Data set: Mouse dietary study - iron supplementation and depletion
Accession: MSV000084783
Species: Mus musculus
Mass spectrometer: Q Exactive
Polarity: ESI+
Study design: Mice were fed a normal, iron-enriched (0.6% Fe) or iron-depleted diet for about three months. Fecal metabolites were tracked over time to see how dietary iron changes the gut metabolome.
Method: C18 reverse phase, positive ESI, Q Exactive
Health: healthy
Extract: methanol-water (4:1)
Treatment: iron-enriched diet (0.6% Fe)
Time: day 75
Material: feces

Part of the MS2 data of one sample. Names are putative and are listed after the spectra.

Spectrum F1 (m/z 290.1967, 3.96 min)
90.9773=1098
99.0446=7959 [C5H7O2+ loss of C9H21NO3]
99.0812=1115 [C6H11O+ loss of C8H17NO4]
117.0550=4685 [C5H9O3+ loss of C9H19NO2]
139.1120=3179 [C9H15O+ loss of C5H13NO4]
140.0708=2040 [C7H10NO2+ loss of C7H18O3]
142.1228=1656 [C8H16NO+ loss of C6H12O4]
158.0813=3459 [C7H12NO3+ loss of C7H16O2]
160.1336=933 [C8H18NO2+ loss of C6H10O3]
176.0920=5698 [C7H14NO4+ loss of C7H14O]
221.9393=507
237.1495=673 [C14H21O3+ loss of 2 H2O + NH3]
272.1862=1771 [C14H26NO4+ loss of H2O]
290.1975=10000 [C14H28NO5+ precursor]
Spectrum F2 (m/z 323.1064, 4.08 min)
94.0657=394 [C6H8N+]
102.0556=513 [C4H8NO2+]
104.0534=659 [C4H10NS+]
133.0322=1033 [C5H9O2S+ loss of C10H10N2O2]
164.0707=793 [C9H10NO2+ loss of C6H9NO2S]
174.0554=1010 [C10H8NO2+ loss of C5H11NO2S]
176.0731=502
191.0820=815 [C10H11N2O2+ loss of C5H8O2S]
192.0655=275 [C10H10NO3+ loss of C5H9NOS]
229.0979=1532 [C13H13N2O2+ loss of C2H6O2S]
234.0591=342 [C12H12NO2S+ loss of C3H7NO2]
254.0400=255 [C15H10O2S+•]
277.1007=649 [C14H17N2O2S+ loss of CH2O2]
323.1065=10000 [C15H19N2O4S+ precursor]
Spectrum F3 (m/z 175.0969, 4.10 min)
83.0862=10000 [C6H11+ loss of C2H4O4]
111.0809=4309 [C7H11O+ loss of CH2O2 + H2O]
129.0914=905 [C7H13O2+ loss of CH2O2]
139.0755=508 [C8H11O2+ loss of 2 H2O]
157.0861=1530 [C8H13O3+ loss of H2O]
175.0968=3413 [C8H15O4+ precursor]
Spectrum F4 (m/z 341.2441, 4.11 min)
177.1386=539 [C11H17N2+ loss of C7H16O4]
205.0810=189
223.1450=306 [C12H19N2O2+ loss of C6H14O2]
287.2125=897 [C18H27N2O+ loss of 3 H2O]
305.2224=2542 [C18H29N2O2+ loss of 2 H2O]
323.2057=225
323.2332=6050 [C18H31N2O3+ loss of H2O]
341.2438=10000 [C18H33N2O4+ precursor]
Spectrum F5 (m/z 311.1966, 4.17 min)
225.1096=282
247.1810=335 [C15H23N2O+ loss of CH2O2 + H2O]
265.1914=125 [C15H25N2O2+ loss of CH2O2]
275.1757=1476 [C16H23N2O2+ loss of 2 H2O]
293.1863=3003 [C16H25N2O3+ loss of H2O]
311.1966=10000 [C16H27N2O4+ precursor]
Spectrum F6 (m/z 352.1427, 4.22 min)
83.0863=862 [C6H11+]
97.1017=2473 [C7H13+]
125.0965=3376 [C8H13O+]
136.0429=10000 [C4H10NO2S+]
152.1071=814 [C9H14NO+]
170.1177=2505 [C9H16NO2+ loss of C5H10O5S]
171.1018=778 [C9H15O3+ loss of C5H11NO4S]
182.0484=9243 [C5H12NO4S+ loss of C9H14O3]
189.1125=2365 [C9H17O4+ loss of C5H9NO3S]
226.1441=6235 [C12H20NO3+ loss of C2H6O4S]
288.1264=5801 [C13H22NO4S+ loss of CH2O2 + H2O]
306.1361=1552
316.1233=1381 [C14H22NO5S+ loss of 2 H2O]
334.1317=4468 [C14H24NO6S+ loss of H2O]
Spectrum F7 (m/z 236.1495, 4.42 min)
109.1017=2439 [C8H13+ loss of C2H9NO5]
137.0965=332
155.1069=3945 [C9H15O2+ loss of CH7NO3]
173.1176=10000 [C9H17O3+ loss of CH5NO2]
201.1125=1093 [C10H17O4+ loss of H2O + NH3]
Spectrum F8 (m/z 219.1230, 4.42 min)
95.0861=441 [C7H11+ loss of C3H8O5]
109.1017=7207 [C8H13+ loss of C2H6O5]
119.0859=676 [C9H11+ loss of CH8O5]
137.0965=620 [C9H13O+ loss of CH6O4]
155.1069=4050 [C9H15O2+ loss of CH2O2 + H2O]
173.1176=10000 [C9H17O3+ loss of CH2O2]
Spectrum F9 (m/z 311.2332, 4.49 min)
177.1399=142
223.1446=159
237.1601=143
265.1903=322
275.1765=396
275.2120=1534 [C17H27N2O+ loss of 2 H2O]
293.1869=661
293.2221=4102 [C17H29N2O2+ loss of H2O]
311.2332=10000 [C17H31N2O3+ precursor]
Spectrum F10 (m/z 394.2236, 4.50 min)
312.1963=327 [C20H26NO2+ loss of CH6O4]
314.1562=569
314.2121=336 [C20H28NO2+ loss of CH4O4]
330.2065=1055 [C20H28NO3+ loss of CH2O2 + H2O]
340.1910=1406 [C21H26NO3+ loss of 3 H2O]
358.2020=1769 [C21H28NO4+ loss of 2 H2O]
376.2123=6060 [C21H30NO5+ loss of H2O]
394.2231=10000 [C21H32NO6+ precursor]
Spectrum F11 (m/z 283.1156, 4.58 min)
95.0861=154 [C7H11+ loss of C5H9NaO6]
209.1152=604 [C10H18NaO3+ loss of C2H2O3]
223.1813=329
232.9293=146
237.1110=210 [C11H18NaO4+ loss of CH2O2]
247.1791=292
248.1102=222
255.1210=307 [C11H20NaO5+ loss of CO]
265.1052=1129 [C12H18NaO5+ loss of H2O]
265.1513=222
265.1914=637
283.1157=10000 [C12H20NaO6+ precursor]
Spectrum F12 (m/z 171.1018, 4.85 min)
79.0550=2130 [C6H7+ loss of C3H8O3]
81.0707=1733 [C6H9+ loss of C3H6O3]
83.0499=587 [C5H7O+ loss of C4H8O2]
83.0863=5518 [C6H11+ loss of C3H4O3]
88.9533=2103
91.0549=367
93.0704=626 [C7H9+ loss of C2H6O3]
97.1018=10000 [C7H13+ loss of C2H2O3]
100.1127=1931
107.0862=2391 [C8H11+ loss of CH2O2 + H2O]
111.0807=355
125.0965=2878 [C8H13O+ loss of CH2O2]
135.0806=364
142.1469=700

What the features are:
F1 (290.1967): Composition C14H28NO5+; not identified further.
F2 (323.1064): Tentative composition C15H19N2O4S+.
F3 (175.0969): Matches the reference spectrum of Suberic acid. Formula C8H14O4, ion [M+H]+, structure O=C(O)CCCCCCC(=O)O.
F4 (341.2441): Composition C18H33N2O4+; not identified further. Confidence 0.99.
F5 (311.1966): Composition C16H27N2O4+; not identified further. Confidence 0.99.
F6 (352.1427): C14H26NO7S+; most likely C14H25NO7S as [M+H]+. No structure assigned.
Candidates for C14H25NO7S [M+H]+, with the chance of each: CS(=O)(=O)CCC(NC(=O)CCCCCCCC(=O)O)C(=O)O (in silico): 0.22; not listed: 0.78
F7 (236.1495): Composition C10H22NO5+; not identified further. Confidence 1.00.
F8 (219.1230): C10H19O5+; most likely C10H18O5 as [M+H]+. No structure assigned. Confidence 0.99.
Candidates for C10H18O5 [M+H]+, with the chance of each: 2-Hydroxydecanedioic acid, O=C(O)CCCCCCCC(O)C(=O)O: 0.44; not listed: 0.56
F9 (311.2332): Composition C17H31N2O3+; not identified further. Confidence 0.99.
F10 (394.2236): Tentative composition C21H32NO6+. Confidence 0.70.
F11 (283.1156): C12H20NaO6+; most likely C12H20O6 as [M+Na]+. No structure assigned.
F12 (171.1018): Composition C9H15O3+; not identified further. Confidence 1.00.
